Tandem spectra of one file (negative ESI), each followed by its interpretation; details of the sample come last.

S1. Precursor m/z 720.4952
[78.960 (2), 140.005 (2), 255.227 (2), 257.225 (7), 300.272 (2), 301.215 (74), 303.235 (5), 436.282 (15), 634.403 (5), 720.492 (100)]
[M-H]- of PE O-36:6, C41H72NO7P; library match, given at the level the spectrum supports. Class: ether phosphatidylethanolamine. Retention time: 2.4 min.
Assigned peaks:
  257.225 C19H29-
  301.215 C20H29O2-
  303.235 C20H31O2-
  436.282 C21H43NO6P-
  720.492 C41H71NO7P- precursor

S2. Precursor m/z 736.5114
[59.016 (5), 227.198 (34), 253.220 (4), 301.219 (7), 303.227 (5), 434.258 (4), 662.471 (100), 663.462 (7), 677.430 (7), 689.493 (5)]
Ion formula C38H75NO10P-; adduct and structure open. (p = 1.00). Retention time: 2.5 min.
Assigned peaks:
  301.219 C20H29O2-
  662.471 C35H69NO8P- (loss of C3H6O2)
  663.462 C35H68O9P- (loss of C3H7NO)

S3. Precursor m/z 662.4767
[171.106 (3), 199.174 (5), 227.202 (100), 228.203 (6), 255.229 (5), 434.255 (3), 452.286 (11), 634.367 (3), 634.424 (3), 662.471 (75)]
Likely formula C35H70NO8P ([M-H]-, ion C35H69NO8P-). Likely class: Glycerophospholipids. (p = 0.95). Retention time: 2.5 min.
Assigned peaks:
  227.202 C14H27O2-
  662.471 C35H69NO8P- precursor

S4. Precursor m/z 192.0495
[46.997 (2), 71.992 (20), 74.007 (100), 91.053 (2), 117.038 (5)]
Likely formula C10H11NOS ([M-H]-, ion C10H10NOS-). Likely class: Benzene and substituted derivatives. (p = 0.97). Retention time: 2.5 min.
Ranked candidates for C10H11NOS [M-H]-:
  N-ethanethioyl-2-phenylacetamide, CC(=S)NC(=O)Cc1ccccc1: 20%
  O=C(Cc1ccccc1)NC=CS (in silico): 10%
  not listed: 70%
Assigned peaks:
  71.992 C2H2NS-
  74.007 C2H4NS-

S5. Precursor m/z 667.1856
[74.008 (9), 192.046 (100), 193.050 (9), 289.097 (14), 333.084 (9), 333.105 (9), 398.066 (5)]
Ion formula C32H35N4O8S2-; adduct and structure open. Likely class: Peptidomimetics. (p = 0.98). Retention time: 2.5 min.
Assigned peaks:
  74.008 C2H4NS-

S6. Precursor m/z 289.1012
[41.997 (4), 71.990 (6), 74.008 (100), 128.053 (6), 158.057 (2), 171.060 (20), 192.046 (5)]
Likely formula C15H18N2O2S ([M-H]-, ion C15H17N2O2S-). (p = 0.99). Retention time: 2.6 min.
Ranked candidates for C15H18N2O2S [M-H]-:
  CC1(C)CN2C(=O)C(NC(=O)Cc3ccccc3)C2S1 (in silico): 20%
  not listed: 80%
Assigned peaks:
  71.990 C2H2NS-
  74.008 C2H4NS-
  128.053 C6H10NS-
  171.060 C7H11N2OS-

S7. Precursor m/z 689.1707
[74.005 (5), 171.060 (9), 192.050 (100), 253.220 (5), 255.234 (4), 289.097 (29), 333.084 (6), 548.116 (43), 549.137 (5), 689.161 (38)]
Ion formula C32H34N4NaO8S2-; adduct and structure open. This ion alone may not settle the call. (p = 0.96). Retention time: 2.6 min.
Assigned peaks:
  74.005 C2H4NS-
  171.060 C7H11N2OS-

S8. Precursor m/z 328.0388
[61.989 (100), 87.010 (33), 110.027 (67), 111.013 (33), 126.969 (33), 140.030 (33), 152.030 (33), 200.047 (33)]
Unassigned. Retention time: 2.6 min.

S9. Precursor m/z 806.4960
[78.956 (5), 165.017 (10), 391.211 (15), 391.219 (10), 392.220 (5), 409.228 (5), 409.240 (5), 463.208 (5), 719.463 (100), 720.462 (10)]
Likely formula C44H74NO10P ([M-H]-, ion C44H73NO10P-). Likely class: Glycerophospholipids. (p = 1.00). Retention time: 3.2 min.
Assigned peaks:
  463.208 C21H36O9P-
  719.463 C41H68O8P- (loss of C3H5NO2)

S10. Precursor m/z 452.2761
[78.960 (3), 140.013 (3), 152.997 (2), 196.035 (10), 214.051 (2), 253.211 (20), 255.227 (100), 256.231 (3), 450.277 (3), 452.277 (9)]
Ion formula C21H43NO7P-; adduct and structure open. (p = 1.00). Retention time: 3.3 min.

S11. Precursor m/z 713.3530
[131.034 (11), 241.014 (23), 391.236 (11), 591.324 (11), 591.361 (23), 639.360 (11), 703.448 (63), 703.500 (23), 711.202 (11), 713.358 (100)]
Not annotated. Retention time: 3.3 min.

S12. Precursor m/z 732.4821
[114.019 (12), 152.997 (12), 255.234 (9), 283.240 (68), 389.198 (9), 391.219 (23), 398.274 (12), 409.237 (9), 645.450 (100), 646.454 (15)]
Likely formula C38H72NO10P ([M-H]-, ion C38H71NO10P-). (p = 1.00). Retention time: 3.3 min.
Assigned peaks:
  114.019 C4H4NO3-
  152.997 C3H6O5P-
  255.234 C16H31O2-
  283.240 C21H31-
  409.237 C19H38O7P-
  645.450 C35H66O8P- (loss of C3H5NO2)

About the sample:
Sample origin: Homo sapiens
MS platform: ABI Sciex 6600 TripleTOF
Sample: material: Cultured cells; strain: PLC/PRF/5 (PLC) hepatocellular carcinoma cell line; genotype: circLARP2 knockout; chromatography: HILIC; ACQUITY UPLC BEH Amide (100 x 2.1mm,1.7um)
Study: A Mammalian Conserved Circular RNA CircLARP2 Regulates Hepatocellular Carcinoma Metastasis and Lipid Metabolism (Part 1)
